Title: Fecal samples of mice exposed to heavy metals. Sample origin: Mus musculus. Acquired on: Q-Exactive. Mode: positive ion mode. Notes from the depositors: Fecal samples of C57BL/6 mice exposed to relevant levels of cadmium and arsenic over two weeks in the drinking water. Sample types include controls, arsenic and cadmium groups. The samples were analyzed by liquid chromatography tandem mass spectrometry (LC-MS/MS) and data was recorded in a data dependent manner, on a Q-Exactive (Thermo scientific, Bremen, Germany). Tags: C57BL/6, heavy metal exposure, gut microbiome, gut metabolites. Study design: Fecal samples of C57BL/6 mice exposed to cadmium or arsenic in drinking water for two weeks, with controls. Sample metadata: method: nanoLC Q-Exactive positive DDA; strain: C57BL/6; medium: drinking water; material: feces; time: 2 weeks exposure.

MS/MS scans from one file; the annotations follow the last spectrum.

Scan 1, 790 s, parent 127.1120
(109.102,1.000)(C8H13+) (81.071,0.347)(C6H9+) (69.071,0.254)(C5H9+) (67.055,0.244)(C5H7+) (109.065,0.134) (85.066,0.128)(C5H9O+) (71.050,0.118)(C4H7O+) (127.112,0.071)(C8H15O+ (precursor)) (79.055,0.063)(C6H7+) (57.034,0.057)(C3H5O+) (57.071,0.054)(C4H9+) (109.029,0.045) (81.034,0.039) (83.050,0.036) (99.081,0.031) (55.055,0.026) (110.105,0.023) (83.086,0.020)
Scan 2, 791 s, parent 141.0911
(95.086,1.000)(C7H11+) (81.071,0.390)(C6H9+) (67.055,0.326)(C5H7+) (141.091,0.237)(C8H13O2+ (precursor)) (123.081,0.233)(C8H11O+) (99.081,0.162)(C6H11O+) (71.050,0.138)(C4H7O+) (95.050,0.133)(C6H7O+) (123.117,0.122) (57.034,0.111)(C3H5O+) (97.065,0.100)(C6H9O+) (83.086,0.089)(C6H11+) (55.055,0.082)(C4H7+) (85.029,0.079)(C4H5O2+) (79.055,0.073)(C6H7+) (57.071,0.072)(C4H9+) (99.045,0.070)(C5H7O2+) (81.034,0.069)(C5H5O+) (93.070,0.065)(C7H9+) (69.071,0.061)(C5H9+) (83.050,0.049)(C5H7O+) (71.086,0.047)(C5H11+) (85.065,0.047)(C5H9O+) (113.060,0.044)(C6H9O2+) (113.097,0.037) (123.044,0.032) (99.056,0.030) (72.045,0.025)
Scan 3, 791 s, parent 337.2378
(143.107,1.000)(C8H15O2+) (95.086,0.259)(C7H11+) (121.102,0.255)(C9H13+) (81.071,0.251)(C6H9+) (109.102,0.244)(C8H13+) (107.086,0.210)(C8H11+) (123.117,0.182)(C9H15+) (135.117,0.146)(C10H15+) (93.071,0.144)(C7H9+) (119.086,0.130)(C9H11+) (153.091,0.129)(C9H13O2+) (133.102,0.127)(C10H13+) (69.071,0.126)(C5H9+) (123.081,0.120)(C8H11O+) (109.065,0.114)(C7H9O+) (111.081,0.107)(C7H11O+) (301.217,0.106)(C20H29O2+) (137.097,0.100)(C9H13O+) (125.096,0.099)(C8H13O+) (159.117,0.094)(C12H15+) (165.091,0.091)(C10H13O2+) (139.112,0.090)(C9H15O+) (149.133,0.089)(C11H17+) (125.060,0.088)(C7H9O2+) (135.081,0.088)(C9H11O+) (105.070,0.083)(C8H9+) (83.086,0.081)(C6H11+) (137.133,0.081)(C10H17+)
Scan 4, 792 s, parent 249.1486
(249.149,1.000)(C15H21O3+ (precursor)) (167.143,0.619)(C11H19O+) (185.154,0.596) (186.157,0.360) (168.147,0.341) (149.133,0.329)(C11H17+) (231.139,0.243)(C15H19O2+) (203.144,0.193)(C14H19O+) (125.097,0.158)(C8H13O+) (150.136,0.158) (159.117,0.132)(C12H15+) (182.050,0.122) (121.102,0.115)(C9H13+) (107.086,0.095)(C8H11+) (93.071,0.093)(C7H9+) (95.086,0.092)(C7H11+) (185.133,0.088)(C14H17+) (161.097,0.082)(C11H13O+) (109.102,0.076)(C8H13+) (175.076,0.074)(C11H11O2+) (147.081,0.069)(C10H11O+) (81.071,0.066)(C6H9+) (119.086,0.065)(C9H11+) (137.060,0.064)(C8H9O2+) (232.163,0.058) (231.159,0.057) (189.128,0.056)(C13H17O+) (137.096,0.055)(C9H13O+)
Scan 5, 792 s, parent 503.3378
(173.133,1.000)(C13H17+) (159.117,0.934)(C12H15+) (187.149,0.931)(C14H19+) (185.133,0.825)(C14H17+) (135.117,0.774)(C10H15+) (95.086,0.770)(C7H11+) (199.149,0.758)(C15H19+) (107.086,0.681)(C8H11+) (109.102,0.677)(C8H13+) (161.133,0.661)(C12H17+) (149.097,0.630)(C10H13O+) (119.086,0.623)(C9H11+) (145.102,0.584)(C11H13+) (175.149,0.579)(C13H19+) (133.102,0.548)(C10H13+) (149.133,0.524)(C11H17+) (147.117,0.517)(C11H15+) (233.154,0.514)(C15H21O2+) (121.102,0.493)(C9H13+) (203.144,0.485)(C14H19O+) (217.159,0.464)(C15H21O+) (81.071,0.440)(C6H9+) (201.164,0.438)(C15H21+) (171.117,0.405)(C13H15+) (503.341,0.389)(C30H47O6+ (precursor)) (157.101,0.372)(C12H13+) (93.071,0.366)(C7H9+) (105.070,0.354)(C8H9+)
Scan 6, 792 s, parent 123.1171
(81.071,1.000)(C6H9+) (123.117,0.432)(C9H15+ (precursor)) (79.055,0.408)(C6H7+) (67.055,0.309)(C5H7+) (95.086,0.283)(C7H11+) (95.050,0.240) (105.034,0.073) (105.070,0.041) (55.055,0.038) (57.071,0.033) (93.071,0.031) (69.071,0.025) (105.046,0.024) (79.019,0.022) (77.039,0.021) (53.039,0.020) (96.045,0.020)
Scan 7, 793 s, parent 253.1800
(95.086,1.000)(C7H11+) (109.102,0.873)(C8H13+) (69.071,0.624)(C5H9+) (81.071,0.619)(C6H9+) (97.102,0.601)(C7H13+) (83.086,0.555)(C6H11+) (121.102,0.496)(C9H13+) (217.196,0.478) (135.117,0.469)(C10H15+) (147.117,0.370)(C11H15+) (133.102,0.344)(C10H13+) (101.060,0.328)(C5H9O2+) (123.117,0.327)(C9H15+) (107.086,0.290)(C8H11+) (111.117,0.290)(C8H15+) (161.133,0.260)(C12H17+) (93.071,0.247)(C7H9+) (235.206,0.243) (67.055,0.241)(C5H7+) (119.086,0.232)(C9H11+) (123.081,0.203)(C8H11O+) (149.133,0.196)(C11H17+) (55.055,0.186)(C4H7+) (253.181,0.174)(C15H25O3+ (precursor)) (151.112,0.167)(C10H15O+) (125.097,0.165)(C8H13O+) (137.133,0.161)(C10H17+) (97.066,0.159)(C6H9O+)
Scan 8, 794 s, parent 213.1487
(149.133,1.000)(C11H17+) (83.086,0.674)(C6H11+) (69.071,0.582)(C5H9+) (93.070,0.440)(C7H9+) (107.086,0.394)(C8H11+) (167.143,0.296)(C11H19O+) (121.102,0.294)(C9H13+) (81.071,0.282)(C6H9+) (97.065,0.256)(C6H9O+) (111.081,0.249)(C7H11O+) (95.086,0.228)(C7H11+) (109.102,0.218)(C8H13+) (55.055,0.139)(C4H7+) (97.102,0.138)(C7H13+) (67.055,0.108)(C5H7+) (57.071,0.104)(C4H9+) (125.096,0.093)(C8H13O+) (71.050,0.085)(C4H7O+) (123.117,0.080)(C9H15+) (71.086,0.077)(C5H11+) (79.055,0.066)(C6H7+) (85.065,0.062)(C5H9O+) (83.050,0.058)(C5H7O+) (125.133,0.054)(C9H17+) (115.076,0.046)(C6H11O2+) (57.034,0.041)(C3H5O+) (101.060,0.033)(C5H9O2+) (85.102,0.033)(C6H13+)

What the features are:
1 (127.1120): The ion is C8H15O+.
2 (141.0911): C8H13O2+; most likely C8H12O2 as [M+H]+. No structure assigned.
3 (337.2378): The ion is C20H33O4+.
4 (249.1486): C15H21O3+; most likely C15H20O3 as [M+H]+. No structure assigned.
5 (503.3378): C30H47O6+; most likely C30H46O6 as [M+H]+. No structure assigned.
6 (123.1171): The ion is C9H15+.
7 (253.1800): The ion is C15H25O3+.
8 (213.1487): Neutral formula C12H22O4 ([M+H-H2O]+); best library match Dodecanedioic acid, SMILES O=C(O)CCCCCCCCCCC(=O)O. Branching and double-bond position are not determined by this spectrum.
